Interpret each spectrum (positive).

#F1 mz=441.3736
95.085 74 C7H11+
109.101 90 C8H13+
123.117 83
149.131 84
167.105 130 C10H15O2+
181.121 168 C11H17O2+
191.179 471
192.183 81
195.137 127 C12H19O2+
203.179 131
217.195 207 C16H25+
237.184 81 C15H25O2+
251.199 209 C16H27O2+ (loss of C14H22)
441.372 999 C30H49O2+ (precursor)
Composition C30H49O2+; not identified further. Confidence 1.00. Observed at 11.8 min.

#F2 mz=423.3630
109.101 107 C8H13+
137.132 165
161.132 89 C12H17+
177.164 95
217.195 128 C16H25+
267.209 104 C20H27+ (loss of C10H20O)
271.206 126 C19H27O+ (loss of C11H20)
285.220 420 C20H29O+ (loss of C10H18)
286.226 83
299.234 97 C21H31O+ (loss of C9H16)
313.254 103 C22H33O+ (loss of C8H14)
421.305 102
421.342 106
423.363 999 C30H47O+ (precursor)
Composition C30H47O+; not identified further. Confidence 1.00. Observed at 11.6 min.

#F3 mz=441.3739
109.101 100 C8H13+
123.116 88
149.132 68
167.107 123 C10H15O2+
181.122 141 C11H17O2+
191.179 496
192.183 76
195.137 113 C12H19O2+
203.180 135
217.194 207 C16H25+
237.185 97 C15H25O2+
251.200 185 C16H27O2+ (loss of C14H22)
422.338 68
441.373 999 C30H49O2+ (precursor)
Composition C30H49O2+; not identified further. Confidence 1.00. Observed at 11.8 min.

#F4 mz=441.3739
95.086 68 C7H11+
109.100 83 C8H13+
135.116 74
137.134 64
191.180 209
203.178 79
205.195 96 C15H25+
217.196 84 C16H25+
251.199 63 C16H27O2+ (loss of C14H22)
423.362 179 C30H47O+ (loss of H2O)
425.352 81
425.383 80
439.360 126
441.372 999 C30H49O2+ (precursor)
Composition C30H49O2+; not identified further. Confidence 0.99. Observed at 11.9 min.

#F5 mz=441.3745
95.085 60 C7H11+
109.100 89 C8H13+
123.117 81
167.107 148 C10H15O2+
181.122 147 C11H17O2+
191.179 456
192.182 70
195.138 105 C12H19O2+
203.179 132
217.196 205 C16H25+
223.171 62 C14H23O2+
237.185 99 C15H25O2+
251.200 193 C16H27O2+ (loss of C14H22)
441.372 999 C30H49O2+ (precursor)
Composition C30H49O2+; not identified further. Confidence 1.00. Observed at 11.8 min.

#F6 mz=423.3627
107.084 93 C8H11+
109.101 168 C8H13+
137.131 276
163.148 124
191.179 152
201.162 100 C15H21+
217.194 98 C16H25+
245.191 154 C17H25O+ (loss of C13H22)
271.203 171 C19H27O+ (loss of C11H20)
285.220 711 C20H29O+ (loss of C10H18)
286.222 118
299.236 174 C21H31O+ (loss of C9H16)
313.249 190 C22H33O+ (loss of C8H14)
423.361 999 C30H47O+ (precursor)
Composition C30H47O+; not identified further. Confidence 1.00. Observed at 11.7 min.

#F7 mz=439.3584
107.085 79 C8H11+
109.100 76 C8H13+
149.131 126
161.132 110 C12H17+
177.161 89
187.147 104 C14H19+
189.164 88
203.182 113
219.174 143 C15H23O+
381.314 124 C27H41O+ (loss of C3H6O)
421.346 221 C30H45O+ (loss of H2O)
422.351 90
423.364 151
439.354 999 C30H47O2+ (precursor)
Composition C30H47O2+; not identified further. Confidence 0.98. Observed at 11.5 min.

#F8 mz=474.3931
189.163 277
191.143 257 C13H19O+
191.180 262
203.177 167
217.194 163 C16H25+
421.346 156 C30H45O+ (loss of 2 H2O + NH3)
423.363 323
425.347 151
439.356 999 C30H47O2+ (loss of H2O + NH3)
440.359 304
455.348 193
457.365 732 C30H49O3+ (loss of NH3)
458.372 278
474.392 204 C30H52NO3+ (precursor)
Composition C30H52NO3+; not identified further. Confidence 0.99. Observed at 11.9 min.

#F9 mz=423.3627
109.101 173 C8H13+
137.133 204
149.130 97
161.136 115
177.162 96
203.178 116
245.191 116 C17H25O+ (loss of C13H22)
271.208 161 C19H27O+ (loss of C11H20)
285.221 545 C20H29O+ (loss of C10H18)
286.223 125
299.236 177 C21H31O+ (loss of C9H16)
313.254 131 C22H33O+ (loss of C8H14)
421.305 92
423.360 999 C30H47O+ (precursor)
Composition C30H47O+; not identified further. Confidence 1.00. Observed at 11.7 min.

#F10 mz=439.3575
95.085 127 C7H11+
135.116 109
149.132 124
161.133 173 C12H17+
177.163 122
181.086 125
187.148 144 C14H19+
191.178 111
203.180 143
205.159 116 C14H21O+
421.343 321 C30H45O+ (loss of H2O)
423.363 160
437.340 108
439.356 999 C30H47O2+ (precursor)
Composition C30H47O2+; not identified further. Confidence 0.99. Observed at 11.5 min.

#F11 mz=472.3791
189.164 450
191.178 130
205.195 143 C15H25+
229.159 238 C16H21O+
233.189 127 C16H25O+
273.185 121 C18H25O2+ (loss of C12H25NO)
419.329 308 C30H43O+ (loss of 2 H2O + NH3)
420.337 94
437.342 745 C30H45O2+ (loss of H2O + NH3)
438.344 295
455.351 999 C30H47O3+ (loss of NH3)
456.355 338
457.364 115
472.381 111 C30H50NO3+ (precursor)
Composition C30H50NO3+; not identified further. Confidence 0.97. Observed at 11.4 min.

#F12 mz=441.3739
109.101 85 C8H13+
123.117 63
149.131 75
167.107 126 C10H15O2+
181.123 131 C11H17O2+
191.179 422
192.182 61
195.138 114 C12H19O2+
203.180 130
217.194 194 C16H25+
237.185 97 C15H25O2+
251.201 171 C16H27O2+ (loss of C14H22)
422.341 144
441.372 999 C30H49O2+ (precursor)
Composition C30H49O2+; not identified further. Confidence 1.00. Observed at 11.8 min.

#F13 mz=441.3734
95.085 70 C7H11+
123.116 73
149.132 64
167.105 78 C10H15O2+
181.122 97 C11H17O2+
191.179 328
192.182 60
195.137 85 C12H19O2+
203.180 116
217.195 149 C16H25+
251.200 145 C16H27O2+ (loss of C14H22)
422.339 150
423.342 66
441.371 999 C30H49O2+ (precursor)
Composition C30H49O2+; not identified further. Confidence 1.00. Observed at 11.7 min.

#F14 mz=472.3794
189.164 502
190.166 95
191.181 175
205.195 125 C15H25+
229.159 291 C16H21O+
233.190 117 C16H25O+
419.330 321 C30H43O+ (loss of 2 H2O + NH3)
420.335 118
437.341 892 C30H45O2+ (loss of H2O + NH3)
438.344 252
455.352 999 C30H47O3+ (loss of NH3)
456.355 337
457.367 144
472.378 151 C30H50NO3+ (precursor)
Composition C30H50NO3+; not identified further. Confidence 0.97. Observed at 11.4 min.

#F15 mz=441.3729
95.086 96 C7H11+
107.086 63 C8H11+
109.102 122 C8H13+
137.133 63
149.132 76
177.164 61
191.180 340
203.178 97
217.194 116 C16H25+
251.199 103 C16H27O2+ (loss of C14H22)
423.363 139 C30H47O+ (loss of H2O)
425.343 58 C29H45O2+ (loss of CH4)
439.359 98
441.372 999 C30H49O2+ (precursor)
Composition C30H49O2+; not identified further. Confidence 1.00. Observed at 11.9 min.

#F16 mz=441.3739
123.116 59
149.131 60
167.106 103 C10H15O2+
181.122 97 C11H17O2+
189.162 64
191.180 309
192.183 65
203.179 81
217.194 130 C16H25+
237.185 86 C15H25O2+
251.202 143 C16H27O2+ (loss of C14H22)
439.316 59
439.356 70
441.372 999 C30H49O2+ (precursor)
Composition C30H49O2+; not identified further. Confidence 1.00. Observed at 11.9 min.

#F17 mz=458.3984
149.132 156
177.166 216
189.164 134
191.180 292
203.179 141
217.197 119 C16H25+
219.209 127 C16H27+
233.192 124 C16H25O+
423.362 999 C30H47O+ (loss of H2O + NH3)
424.364 355
425.376 267
439.358 136
441.374 565 C30H49O2+ (loss of NH3)
442.378 202
Likely formula C30H48O2 ([M+NH4]+, ion C30H52NO2+). Confidence 0.96. Observed at 11.6 min.

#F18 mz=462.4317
85.066 732 C5H9O+
95.087 542 C7H11+
109.101 900 C8H13+
121.101 450
123.116 603
135.117 560
137.132 999
149.131 910
163.148 503
177.163 756
191.180 537
203.180 508
427.397 816 C30H51O+ (loss of H2O + NH3)
445.400 660 C30H53O2+ (loss of NH3)
Composition C30H56NO2+; not identified further. Confidence 0.94. Observed at 11.7 min.

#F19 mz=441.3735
109.102 120 C8H13+
123.117 95
149.131 71
167.107 118 C10H15O2+
181.122 118 C11H17O2+
191.180 524
195.138 97 C12H19O2+
203.180 144
217.195 188 C16H25+
233.189 78 C16H25O+
237.183 78 C15H25O2+
251.200 229 C16H27O2+ (loss of C14H22)
422.341 165
441.372 999 C30H49O2+ (precursor)
Composition C30H49O2+; not identified further. Confidence 1.00. Observed at 11.8 min.

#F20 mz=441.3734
95.085 70 C7H11+
109.101 90 C8H13+
123.116 69
149.134 78
167.106 114 C10H15O2+
181.122 102 C11H17O2+
191.179 367
195.139 96 C12H19O2+
203.180 114
205.195 70 C15H25+
217.195 223 C16H25+
237.183 82 C15H25O2+
251.200 188 C16H27O2+ (loss of C14H22)
441.371 999 C30H49O2+ (precursor)
Composition C30H49O2+; not identified further. Confidence 1.00. Observed at 11.8 min.

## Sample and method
Sample origin: Euphorbia platyclada
MS platform: Maxis II q-TOF
Preparation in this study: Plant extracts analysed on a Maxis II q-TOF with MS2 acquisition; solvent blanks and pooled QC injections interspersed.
This injection: material: stem
Study: Various plant parts
Keywords: Euphorbia, LC-MS
